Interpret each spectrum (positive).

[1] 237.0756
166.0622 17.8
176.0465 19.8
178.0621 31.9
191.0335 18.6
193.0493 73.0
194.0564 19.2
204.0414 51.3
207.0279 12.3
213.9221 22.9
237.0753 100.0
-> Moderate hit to 6,7,8-trimethoxychromen-2-one, COc1cc2ccc(=O)oc2c(OC)c1OC; C12H12O5 as [M+H]+. The formula is firmer than the structure. Belongs to Phenylpropanoids and polyketides > Coumarins and derivatives. RT 161 s.
Assigned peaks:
  m/z 166.0622 C9H10O3+•
  m/z 176.0465 C10H8O3+•
  m/z 178.0621 C10H10O3+•
  m/z 191.0335 C10H7O4+ (C2H6O lost)
  m/z 193.0493 C10H9O4+ (C2H4O lost)
  m/z 204.0414 C11H8O4+•
  m/z 237.0753 C12H13O5+ (precursor)

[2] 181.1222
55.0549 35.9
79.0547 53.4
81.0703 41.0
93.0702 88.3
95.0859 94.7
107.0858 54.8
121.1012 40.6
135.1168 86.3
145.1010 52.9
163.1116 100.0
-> Tentative: Dihydroactinidiolide (C11H16O2, [M+H]+), CC1(C)CCCC2(C)OC(=O)C=C12, or a close isomer. Belongs to Organoheterocyclic compounds > Benzofurans. RT 182 s.
Assigned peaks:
  m/z 55.0549 C4H7+
  m/z 79.0547 C6H7+
  m/z 81.0703 C6H9+
  m/z 93.0702 C7H9+ (C4H8O2 lost)
  m/z 95.0859 C7H11+ (C4H6O2 lost)
  m/z 107.0858 C8H11+ (C3H6O2 lost)
  m/z 121.1012 C9H13+ (C2H4O2 lost)
  m/z 135.1168 C10H15+ (CH2O2 lost)
  m/z 145.1010 C11H13+ (2 H2O lost)
  m/z 163.1116 C11H15O+ (H2O lost)

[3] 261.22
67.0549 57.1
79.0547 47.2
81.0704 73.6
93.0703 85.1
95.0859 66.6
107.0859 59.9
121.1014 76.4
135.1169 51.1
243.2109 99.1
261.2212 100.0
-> C18H30O2, seen as [M+H-H2O]+: FA 18:3. Class: fatty acid. RT 398 s.
Assigned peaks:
  m/z 67.0549 C5H7+
  m/z 79.0547 C6H7+
  m/z 81.0704 C6H9+
  m/z 93.0703 C7H9+
  m/z 95.0859 C7H11+
  m/z 107.0859 C8H11+
  m/z 121.1014 C9H13+
  m/z 135.1169 C10H15+
  m/z 243.2109 C18H27+ (H2O lost)
  m/z 261.2212 C18H29O+ (precursor)

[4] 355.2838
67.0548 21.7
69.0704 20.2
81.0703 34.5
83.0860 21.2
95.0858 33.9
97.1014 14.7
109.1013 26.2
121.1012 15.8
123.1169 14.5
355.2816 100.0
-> C21H38O4, [M+H]+: MG 18:2 or an isomer (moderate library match). The chain is known only by its carbons and double bonds. Compound class: monoacylglycerol. RT 421 s.
Assigned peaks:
  m/z 81.0703 C6H9+
  m/z 83.0860 C6H11+
  m/z 95.0858 C7H11+
  m/z 97.1014 C7H13+
  m/z 109.1013 C8H13+
  m/z 121.1012 C9H13+
  m/z 123.1169 C9H15+
  m/z 355.2816 C21H39O4+ (precursor)

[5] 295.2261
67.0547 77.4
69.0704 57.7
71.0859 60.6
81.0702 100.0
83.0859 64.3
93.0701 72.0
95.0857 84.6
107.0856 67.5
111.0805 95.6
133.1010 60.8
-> C18H30O3, seen as [M+H]+: FA 18:3;O. The places of the oxygens and of any double bond are not determined. (fatty acid). RT 265 s.
Assigned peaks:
  m/z 67.0547 C5H7+
  m/z 69.0704 C5H9+
  m/z 71.0859 C5H11+
  m/z 81.0702 C6H9+
  m/z 83.0859 C6H11+
  m/z 93.0701 C7H9+
  m/z 95.0857 C7H11+
  m/z 107.0856 C8H11+
  m/z 133.1010 C10H13+

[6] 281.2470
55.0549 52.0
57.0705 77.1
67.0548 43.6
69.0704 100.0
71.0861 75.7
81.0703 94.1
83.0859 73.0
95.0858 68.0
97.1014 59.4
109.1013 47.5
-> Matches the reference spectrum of FA 18:2: C18H32O2, ion [M+H]+. (fatty acid). RT 358 s.
Assigned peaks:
  m/z 55.0549 C4H7+
  m/z 57.0705 C4H9+
  m/z 67.0548 C5H7+
  m/z 69.0704 C5H9+
  m/z 71.0861 C5H11+
  m/z 81.0703 C6H9+
  m/z 83.0859 C6H11+
  m/z 95.0858 C7H11+
  m/z 97.1014 C7H13+
  m/z 109.1013 C8H13+

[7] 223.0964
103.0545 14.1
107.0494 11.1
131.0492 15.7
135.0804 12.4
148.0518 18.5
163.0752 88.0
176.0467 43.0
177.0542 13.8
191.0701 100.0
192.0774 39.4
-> Unknown. RT 209 s.

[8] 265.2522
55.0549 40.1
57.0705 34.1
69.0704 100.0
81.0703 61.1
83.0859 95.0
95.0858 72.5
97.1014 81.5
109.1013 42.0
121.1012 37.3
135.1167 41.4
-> Lipid FA 18:1 (C18H34O2, [M+H-H2O]+), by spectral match. Compound class: fatty acid. RT 438 s.
Assigned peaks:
  m/z 55.0549 C4H7+
  m/z 57.0705 C4H9+
  m/z 69.0704 C5H9+
  m/z 81.0703 C6H9+
  m/z 83.0859 C6H11+
  m/z 95.0858 C7H11+
  m/z 97.1014 C7H13+
  m/z 109.1013 C8H13+
  m/z 121.1012 C9H13+
  m/z 135.1167 C10H15+

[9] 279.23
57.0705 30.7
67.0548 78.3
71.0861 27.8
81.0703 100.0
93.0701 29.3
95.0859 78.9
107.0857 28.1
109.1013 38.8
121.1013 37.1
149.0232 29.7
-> Lipid FA 18:2;O (C18H32O3, [M+H-H2O]+), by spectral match. Belongs to fatty acid. RT 288 s.
Assigned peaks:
  m/z 57.0705 C4H9+
  m/z 67.0548 C5H7+
  m/z 71.0861 C5H11+
  m/z 81.0703 C6H9+
  m/z 93.0701 C7H9+
  m/z 95.0859 C7H11+
  m/z 107.0857 C8H11+
  m/z 109.1013 C8H13+
  m/z 121.1013 C9H13+

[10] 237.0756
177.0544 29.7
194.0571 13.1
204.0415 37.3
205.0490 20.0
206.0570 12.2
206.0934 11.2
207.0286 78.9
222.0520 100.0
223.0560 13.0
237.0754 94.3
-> C12H12O5, [M+H]+: 6,7,8-trimethoxychromen-2-one or an isomer (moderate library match). COc1cc2ccc(=O)oc2c(OC)c1OC. Belongs to Coumarins and derivatives. RT 186 s.
Assigned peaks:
  m/z 177.0544 C10H9O3+ (C2H4O2 lost)
  m/z 194.0571 C10H10O4+•
  m/z 204.0415 C11H8O4+•
  m/z 205.0490 C11H9O4+ (CH4O lost)
  m/z 207.0286 C10H7O5+ (C2H6 lost)
  m/z 222.0520 C11H10O5+•
  m/z 237.0754 C12H13O5+ (precursor)

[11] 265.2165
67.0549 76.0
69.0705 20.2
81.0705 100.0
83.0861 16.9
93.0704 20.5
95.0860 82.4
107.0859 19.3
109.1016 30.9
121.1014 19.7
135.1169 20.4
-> [M+H-H2O]+ of FA 17:2;O, C17H30O3; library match, given at the level the spectrum supports. The places of the oxygens and of any double bond are not determined. Belongs to fatty acid. RT 382 s.
Assigned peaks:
  m/z 67.0549 C5H7+
  m/z 69.0705 C5H9+
  m/z 81.0705 C6H9+
  m/z 83.0861 C6H11+
  m/z 93.0704 C7H9+
  m/z 95.0860 C7H11+
  m/z 107.0859 C8H11+
  m/z 109.1016 C8H13+
  m/z 121.1014 C9H13+
  m/z 135.1169 C10H15+

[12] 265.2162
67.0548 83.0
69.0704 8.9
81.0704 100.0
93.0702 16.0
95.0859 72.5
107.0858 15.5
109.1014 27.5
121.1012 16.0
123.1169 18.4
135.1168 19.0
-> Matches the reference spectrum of FA 17:2;O: C17H30O3, ion [M+H-H2O]+. The places of the oxygens and of any double bond are not determined. Class: fatty acid. RT 327 s.
Assigned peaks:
  m/z 67.0548 C5H7+
  m/z 69.0704 C5H9+
  m/z 81.0704 C6H9+
  m/z 93.0702 C7H9+
  m/z 95.0859 C7H11+
  m/z 107.0858 C8H11+
  m/z 109.1014 C8H13+
  m/z 121.1012 C9H13+
  m/z 123.1169 C9H15+
  m/z 135.1168 C10H15+

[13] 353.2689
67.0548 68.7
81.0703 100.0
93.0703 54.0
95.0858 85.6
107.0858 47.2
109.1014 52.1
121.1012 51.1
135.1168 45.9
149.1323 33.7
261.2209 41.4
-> MG 18:3, C21H36O4, [M+H]+ (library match). (monoacylglycerol). RT 394 s.
Assigned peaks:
  m/z 67.0548 C5H7+
  m/z 81.0703 C6H9+
  m/z 93.0703 C7H9+
  m/z 95.0858 C7H11+
  m/z 107.0858 C8H11+
  m/z 109.1014 C8H13+
  m/z 121.1012 C9H13+
  m/z 135.1168 C10H15+
  m/z 149.1323 C11H17+
  m/z 261.2209 C18H29O+ (C3H8O3 lost)

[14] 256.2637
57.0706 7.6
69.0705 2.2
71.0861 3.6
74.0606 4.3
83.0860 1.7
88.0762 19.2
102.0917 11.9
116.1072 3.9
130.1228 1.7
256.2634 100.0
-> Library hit: Palmitamide; C16H33NO; [M+H]+; CCCCCCCCCCCCCCCC(N)=O. The spectrum does not place double bonds or branches. Compound class: Lipids and lipid-like molecules / Fatty Acyls. RT 428 s.
Assigned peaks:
  m/z 57.0706 C4H9+
  m/z 69.0705 C5H9+
  m/z 71.0861 C5H11+
  m/z 74.0606 C3H8NO+
  m/z 83.0860 C6H11+
  m/z 88.0762 C4H10NO+
  m/z 102.0917 C5H12NO+
  m/z 116.1072 C6H14NO+
  m/z 130.1228 C7H16NO+
  m/z 256.2634 C16H34NO+ (precursor)

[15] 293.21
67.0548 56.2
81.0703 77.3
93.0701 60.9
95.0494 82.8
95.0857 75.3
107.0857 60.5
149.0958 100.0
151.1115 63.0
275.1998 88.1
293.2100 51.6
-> FA 18:3;O2, C18H30O4, [M+H-H2O]+ (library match). Belongs to fatty acid. RT 253 s.
Assigned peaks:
  m/z 67.0548 C5H7+
  m/z 81.0703 C6H9+
  m/z 93.0701 C7H9+
  m/z 95.0494 C6H7O+
  m/z 95.0857 C7H11+
  m/z 107.0857 C8H11+
  m/z 149.0958 C10H13O+
  m/z 151.1115 C10H15O+
  m/z 275.1998 C18H27O2+ (H2O lost)
  m/z 293.2100 C18H29O3+ (precursor)

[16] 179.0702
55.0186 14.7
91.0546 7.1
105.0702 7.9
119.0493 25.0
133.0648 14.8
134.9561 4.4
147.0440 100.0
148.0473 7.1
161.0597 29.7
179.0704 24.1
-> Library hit: Coniferyl aldehyde; C10H10O3; [M+H]+; COc1cc(C=CC=O)ccc1O. Class: Benzenoids > Phenols. RT 140 s.
Assigned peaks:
  m/z 55.0186 C3H3O+
  m/z 91.0546 C7H7+ benzyl/tropylium
  m/z 105.0702 C8H9+ (C2H2O3 lost)
  m/z 119.0493 C8H7O+ (C2H4O2 lost)
  m/z 133.0648 C9H9O+ (CH2O2 lost)
  m/z 147.0440 C9H7O2+ coumaroyl acylium
  m/z 161.0597 C10H9O2+ (H2O lost)
  m/z 179.0704 C10H11O3+ (precursor)

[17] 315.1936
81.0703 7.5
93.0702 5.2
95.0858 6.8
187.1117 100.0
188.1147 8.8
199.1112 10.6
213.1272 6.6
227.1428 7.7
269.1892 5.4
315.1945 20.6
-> C20H26O3, [M+H]+: 1,4a-dimethyl-9-oxo-7-propan-2-yl-3,4,10,10a-tetrahydro-2H-phenanthrene-1-carboxylic acid or an isomer (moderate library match). CC(C)c1ccc2c(c1)C(=O)CC1C(C)(C(=O)O)CCCC21C. Compound class: Lipids and lipid-like molecules > Prenol lipids. RT 329 s.
Assigned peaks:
  m/z 187.1117 C13H15O+
  m/z 199.1112 C14H15O+
  m/z 213.1272 C15H17O+
  m/z 227.1428 C16H19O+ (C4H8O2 lost)
  m/z 269.1892 C19H25O+ (CH2O2 lost)
  m/z 315.1945 C20H27O3+ (precursor)

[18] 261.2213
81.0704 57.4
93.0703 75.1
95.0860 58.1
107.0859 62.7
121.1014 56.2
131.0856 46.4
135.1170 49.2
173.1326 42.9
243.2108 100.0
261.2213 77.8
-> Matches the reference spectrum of FA 18:3: C18H30O2, ion [M+H-H2O]+. Class: fatty acid. RT 343 s.
Assigned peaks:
  m/z 81.0704 C6H9+
  m/z 93.0703 C7H9+
  m/z 95.0860 C7H11+
  m/z 107.0859 C8H11+
  m/z 121.1014 C9H13+
  m/z 131.0856 C10H11+
  m/z 135.1170 C10H15+
  m/z 173.1326 C13H17+ (C5H12O lost)
  m/z 243.2108 C18H27+ (H2O lost)
  m/z 261.2213 C18H29O+ (precursor)

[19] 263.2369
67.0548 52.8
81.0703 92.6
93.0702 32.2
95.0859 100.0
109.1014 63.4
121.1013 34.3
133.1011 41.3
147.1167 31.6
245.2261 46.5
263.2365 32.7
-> [M+H]+ of 2,4,6-Tri-tert-butylphenol (C18H30O); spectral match. CC(C)(C)c1cc(C(C)(C)C)c(O)c(C(C)(C)C)c1. (Benzene and substituted derivatives). RT 314 s.
Assigned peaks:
  m/z 67.0548 C5H7+
  m/z 81.0703 C6H9+
  m/z 93.0702 C7H9+
  m/z 95.0859 C7H11+
  m/z 109.1014 C8H13+
  m/z 121.1013 C9H13+
  m/z 133.1011 C10H13+
  m/z 147.1167 C11H15+
  m/z 245.2261 C18H29+ (H2O lost)
  m/z 263.2365 C18H31O+ (precursor)

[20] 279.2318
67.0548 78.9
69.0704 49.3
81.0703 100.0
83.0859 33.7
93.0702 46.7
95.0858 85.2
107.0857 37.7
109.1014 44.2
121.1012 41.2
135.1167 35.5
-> FA 18:2;O, C18H32O3, [M+H-H2O]+ (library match). Class: fatty acid. RT 392 s.
Assigned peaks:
  m/z 67.0548 C5H7+
  m/z 69.0704 C5H9+
  m/z 81.0703 C6H9+
  m/z 83.0859 C6H11+
  m/z 93.0702 C7H9+
  m/z 95.0858 C7H11+
  m/z 107.0857 C8H11+
  m/z 109.1014 C8H13+
  m/z 121.1012 C9H13+
  m/z 135.1167 C10H15+

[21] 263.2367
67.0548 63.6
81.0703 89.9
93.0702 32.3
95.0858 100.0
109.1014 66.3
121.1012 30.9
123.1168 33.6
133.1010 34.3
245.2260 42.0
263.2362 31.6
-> 2,4,6-Tri-tert-butylphenol, C18H30O, [M+H]+, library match (level 2). SMILES CC(C)(C)c1cc(C(C)(C)C)c(O)c(C(C)(C)C)c1. (Benzenoids > Benzene and substituted derivatives). RT 370 s.
Assigned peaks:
  m/z 67.0548 C5H7+
  m/z 81.0703 C6H9+
  m/z 93.0702 C7H9+
  m/z 95.0858 C7H11+
  m/z 109.1014 C8H13+
  m/z 121.1012 C9H13+
  m/z 123.1168 C9H15+
  m/z 133.1010 C10H13+
  m/z 245.2260 C18H29+ (H2O lost)
  m/z 263.2362 C18H31O+ (precursor)

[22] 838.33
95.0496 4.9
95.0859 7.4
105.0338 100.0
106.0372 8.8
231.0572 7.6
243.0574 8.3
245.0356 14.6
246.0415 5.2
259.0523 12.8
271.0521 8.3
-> No annotation. RT 466 s.

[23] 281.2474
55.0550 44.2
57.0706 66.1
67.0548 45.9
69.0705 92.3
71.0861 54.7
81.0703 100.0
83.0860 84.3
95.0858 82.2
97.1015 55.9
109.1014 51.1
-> C18H32O2, seen as [M+H]+: FA 18:2. (fatty acid). RT 317 s.
Assigned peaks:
  m/z 55.0550 C4H7+
  m/z 57.0706 C4H9+
  m/z 67.0548 C5H7+
  m/z 69.0705 C5H9+
  m/z 71.0861 C5H11+
  m/z 81.0703 C6H9+
  m/z 83.0860 C6H11+
  m/z 95.0858 C7H11+
  m/z 97.1015 C7H13+
  m/z 109.1014 C8H13+

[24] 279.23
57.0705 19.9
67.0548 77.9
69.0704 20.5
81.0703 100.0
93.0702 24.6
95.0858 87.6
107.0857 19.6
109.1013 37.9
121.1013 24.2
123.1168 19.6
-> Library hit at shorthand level: FA 18:2;O | C18H32O3 | [M+H-H2O]+. Only the carbons, unsaturation and extra oxygens of the chain are known. Class: fatty acid. RT 325 s.
Assigned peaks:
  m/z 57.0705 C4H9+
  m/z 67.0548 C5H7+
  m/z 69.0704 C5H9+
  m/z 81.0703 C6H9+
  m/z 93.0702 C7H9+
  m/z 95.0858 C7H11+
  m/z 107.0857 C8H11+
  m/z 109.1013 C8H13+
  m/z 121.1013 C9H13+
  m/z 123.1168 C9H15+

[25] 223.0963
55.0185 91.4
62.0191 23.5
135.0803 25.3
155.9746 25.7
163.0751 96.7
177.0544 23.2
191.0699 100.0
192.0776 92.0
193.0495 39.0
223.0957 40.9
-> Tentative: 3,4,5-trimethoxycinnamic aldehyde (C12H14O4, [M+H]+), COc1cc(C=CC=O)cc(OC)c1OC, or a close isomer. The isomer Apiole (C=CCc1cc(OC)c2c(c1OC)OCO2) fits about as well. Belongs to Cinnamaldehydes. RT 200 s.
Assigned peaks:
  m/z 55.0185 C3H3O+
  m/z 163.0751 C10H11O2+ (C2H4O2 lost)
  m/z 177.0544 C10H9O3+ (C2H6O lost)
  m/z 191.0699 C11H11O3+ (CH4O lost)
  m/z 192.0776 C11H12O3+•
  m/z 223.0957 C12H15O4+ (precursor)

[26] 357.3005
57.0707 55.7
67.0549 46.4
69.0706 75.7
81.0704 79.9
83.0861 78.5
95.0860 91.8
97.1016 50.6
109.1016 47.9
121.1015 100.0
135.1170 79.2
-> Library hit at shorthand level: MG 18:1 | C21H40O4 | [M+H]+. The chain is known only by its carbons and double bonds. Belongs to monoacylglycerol. RT 446 s.
Assigned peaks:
  m/z 57.0707 C4H9+
  m/z 67.0549 C5H7+
  m/z 69.0706 C5H9+
  m/z 81.0704 C6H9+
  m/z 83.0861 C6H11+
  m/z 95.0860 C7H11+
  m/z 97.1016 C7H13+
  m/z 109.1016 C8H13+
  m/z 121.1015 C9H13+
  m/z 135.1170 C10H15+

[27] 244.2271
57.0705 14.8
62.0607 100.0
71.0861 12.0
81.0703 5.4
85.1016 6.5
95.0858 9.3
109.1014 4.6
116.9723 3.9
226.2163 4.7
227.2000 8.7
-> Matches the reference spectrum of N-lauroylethanolamine. Formula C14H29NO2, ion [M+H]+, structure CCCCCCCCCCCC(=O)NCCO. Branching and double-bond position are not determined by this spectrum. Belongs to Organonitrogen compounds. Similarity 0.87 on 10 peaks. RT 310 s.
Assigned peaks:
  m/z 57.0705 C4H9+
  m/z 62.0607 C2H8NO+
  m/z 71.0861 C5H11+
  m/z 81.0703 C6H9+
  m/z 95.0858 C7H11+
  m/z 109.1014 C8H13+
  m/z 226.2163 C14H28NO+ (H2O lost)
  m/z 227.2000 C14H27O2+ (NH3 lost)

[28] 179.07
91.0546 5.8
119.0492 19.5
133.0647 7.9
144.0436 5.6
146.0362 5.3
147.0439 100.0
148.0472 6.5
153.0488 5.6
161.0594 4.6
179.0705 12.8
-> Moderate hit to Coniferyl aldehyde, COc1cc(C=CC=O)ccc1O; C10H10O3 as [M+H]+. The formula is firmer than the structure. Compound class: Benzenoids / Phenols. RT 201 s.
Assigned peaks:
  m/z 91.0546 C7H7+ (C3H4O3 lost)
  m/z 119.0492 C8H7O+ (C2H4O2 lost)
  m/z 133.0647 C9H9O+ (CH2O2 lost)
  m/z 147.0439 C9H7O2+ (CH4O lost)
  m/z 161.0594 C10H9O2+ (H2O lost)
  m/z 179.0705 C10H11O3+ (precursor)

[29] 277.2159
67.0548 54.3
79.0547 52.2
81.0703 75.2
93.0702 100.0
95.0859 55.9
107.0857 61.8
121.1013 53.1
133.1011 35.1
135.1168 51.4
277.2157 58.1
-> Lipid FA 18:4 (C18H28O2, [M+H]+), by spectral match. Compound class: fatty acid. RT 255 s.
Assigned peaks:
  m/z 67.0548 C5H7+
  m/z 79.0547 C6H7+
  m/z 81.0703 C6H9+
  m/z 93.0702 C7H9+
  m/z 95.0859 C7H11+
  m/z 107.0857 C8H11+
  m/z 121.1013 C9H13+
  m/z 133.1011 C10H13+
  m/z 135.1168 C10H15+
  m/z 277.2157 C18H29O2+ (precursor)

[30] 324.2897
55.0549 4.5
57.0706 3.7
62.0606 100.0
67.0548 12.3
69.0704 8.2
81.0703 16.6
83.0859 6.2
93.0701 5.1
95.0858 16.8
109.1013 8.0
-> C20H37NO2, seen as [M+H]+: NAE 18:2. Belongs to N-acylethanolamine. RT 392 s.
Assigned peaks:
  m/z 55.0549 C4H7+
  m/z 57.0706 C4H9+
  m/z 62.0606 C2H8NO+
  m/z 67.0548 C5H7+
  m/z 69.0704 C5H9+
  m/z 81.0703 C6H9+
  m/z 83.0859 C6H11+
  m/z 93.0701 C7H9+
  m/z 95.0858 C7H11+
  m/z 109.1013 C8H13+

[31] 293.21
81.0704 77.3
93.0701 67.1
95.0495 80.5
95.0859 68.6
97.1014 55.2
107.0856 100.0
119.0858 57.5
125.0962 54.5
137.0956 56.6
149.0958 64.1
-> FA 18:3;O2, C18H30O4, [M+H-H2O]+ (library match). Only the carbons, unsaturation and extra oxygens of the chain are known. Compound class: fatty acid. RT 211 s.
Assigned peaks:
  m/z 81.0704 C6H9+
  m/z 93.0701 C7H9+
  m/z 95.0495 C6H7O+
  m/z 95.0859 C7H11+
  m/z 97.1014 C7H13+
  m/z 107.0856 C8H11+
  m/z 119.0858 C9H11+
  m/z 125.0962 C8H13O+
  m/z 137.0956 C9H13O+
  m/z 149.0958 C10H13O+

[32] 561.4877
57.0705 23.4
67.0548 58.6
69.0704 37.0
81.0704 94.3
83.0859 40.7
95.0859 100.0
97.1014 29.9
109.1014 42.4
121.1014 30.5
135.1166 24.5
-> C18H32O2, [2M+H]+: FA 18:2 or an isomer (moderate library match). Class: fatty acid. RT 370 s.
Assigned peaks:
  m/z 81.0704 C6H9+
  m/z 83.0859 C6H11+
  m/z 95.0859 C7H11+
  m/z 97.1014 C7H13+
  m/z 109.1014 C8H13+
  m/z 121.1014 C9H13+
  m/z 135.1166 C10H15+

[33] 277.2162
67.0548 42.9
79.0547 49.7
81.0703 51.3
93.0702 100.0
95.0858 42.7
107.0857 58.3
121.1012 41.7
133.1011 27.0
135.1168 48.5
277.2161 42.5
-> [M+H]+ of FA 18:4, C18H28O2; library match, given at the level the spectrum supports. (fatty acid). RT 308 s.
Assigned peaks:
  m/z 67.0548 C5H7+
  m/z 79.0547 C6H7+
  m/z 81.0703 C6H9+
  m/z 93.0702 C7H9+
  m/z 95.0858 C7H11+
  m/z 107.0857 C8H11+
  m/z 121.1012 C9H13+
  m/z 133.1011 C10H13+
  m/z 135.1168 C10H15+
  m/z 277.2161 C18H29O2+ (precursor)

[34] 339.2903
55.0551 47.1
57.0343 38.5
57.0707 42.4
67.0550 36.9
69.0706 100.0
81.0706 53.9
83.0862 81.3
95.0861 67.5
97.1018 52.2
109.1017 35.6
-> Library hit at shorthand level: MG 18:1 | C21H40O4 | [M+H-H2O]+. The chain is known only by its carbons and double bonds. Compound class: monoacylglycerol. RT 452 s.
Assigned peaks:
  m/z 55.0551 C4H7+
  m/z 57.0343 C3H5O+
  m/z 57.0707 C4H9+
  m/z 67.0550 C5H7+
  m/z 69.0706 C5H9+
  m/z 81.0706 C6H9+
  m/z 83.0862 C6H11+
  m/z 95.0861 C7H11+
  m/z 97.1018 C7H13+
  m/z 109.1017 C8H13+

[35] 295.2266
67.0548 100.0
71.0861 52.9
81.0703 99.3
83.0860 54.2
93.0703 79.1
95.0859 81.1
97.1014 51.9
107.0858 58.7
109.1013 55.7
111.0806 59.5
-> C18H30O3, seen as [M+H]+: FA 18:3;O. Only the carbons, unsaturation and extra oxygens of the chain are known. (fatty acid). RT 217 s.
Assigned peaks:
  m/z 67.0548 C5H7+
  m/z 71.0861 C5H11+
  m/z 81.0703 C6H9+
  m/z 83.0860 C6H11+
  m/z 93.0703 C7H9+
  m/z 95.0859 C7H11+
  m/z 97.1014 C7H13+
  m/z 107.0858 C8H11+
  m/z 109.1013 C8H13+

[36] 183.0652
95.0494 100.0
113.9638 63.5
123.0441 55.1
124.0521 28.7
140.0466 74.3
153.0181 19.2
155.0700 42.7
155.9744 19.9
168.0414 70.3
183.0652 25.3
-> Tentative: Syringaldehyde (C9H10O4, [M+H]+), c1(C=O)cc(OC)c(O)c(OC)c1, or a close isomer. Could also be 3,4-Dimethoxy-5-hydroxybenzaldehyde (COc1cc(C=O)cc(O)c1OC). Compound class: Phenols. RT 284 s.
Assigned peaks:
  m/z 95.0494 C6H7O+ (C3H4O3 lost)
  m/z 123.0441 C7H7O2+ (C2H4O2 lost)
  m/z 140.0466 C7H8O3+•
  m/z 155.0700 C8H11O3+ (CO lost)
  m/z 183.0652 C9H11O4+ (precursor)

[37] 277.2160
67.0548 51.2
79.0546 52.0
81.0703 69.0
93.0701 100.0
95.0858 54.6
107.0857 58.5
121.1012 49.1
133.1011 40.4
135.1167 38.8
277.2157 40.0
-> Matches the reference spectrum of FA 18:4: C18H28O2, ion [M+H]+. (fatty acid). RT 279 s.
Assigned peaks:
  m/z 67.0548 C5H7+
  m/z 79.0546 C6H7+
  m/z 81.0703 C6H9+
  m/z 93.0701 C7H9+
  m/z 95.0858 C7H11+
  m/z 107.0857 C8H11+
  m/z 121.1012 C9H13+
  m/z 133.1011 C10H13+
  m/z 135.1167 C10H15+
  m/z 277.2157 C18H29O2+ (precursor)

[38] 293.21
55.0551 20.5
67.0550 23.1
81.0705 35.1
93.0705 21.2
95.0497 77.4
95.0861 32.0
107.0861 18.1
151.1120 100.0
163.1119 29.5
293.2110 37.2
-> Formula only (level 4): ion C18H29O3+; adduct uncertain. RT 457 s.
Assigned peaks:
  m/z 55.0551 C4H7+
  m/z 67.0550 C5H7+
  m/z 81.0705 C6H9+
  m/z 93.0705 C7H9+
  m/z 95.0497 C6H7O+
  m/z 95.0861 C7H11+
  m/z 107.0861 C8H11+
  m/z 151.1120 C10H15O+
  m/z 163.1119 C11H15O+
  m/z 293.2110 C18H29O3+ (precursor)

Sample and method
Organism or sample type: Euphorbiaceae
Acquired on: Q-Exactive Plus
Study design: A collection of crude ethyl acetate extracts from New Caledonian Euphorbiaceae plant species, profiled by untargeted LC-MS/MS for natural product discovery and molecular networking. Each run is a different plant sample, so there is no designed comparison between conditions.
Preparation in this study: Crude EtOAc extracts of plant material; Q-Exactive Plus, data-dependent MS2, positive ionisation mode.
Setting: New Caledonia
Method: Q-Exactive Plus, ddMS2, positive mode
Extract: ethyl acetate
Material: plant crude extract
Data set: New Caledonian Euphorbiaceae part1
MassIVE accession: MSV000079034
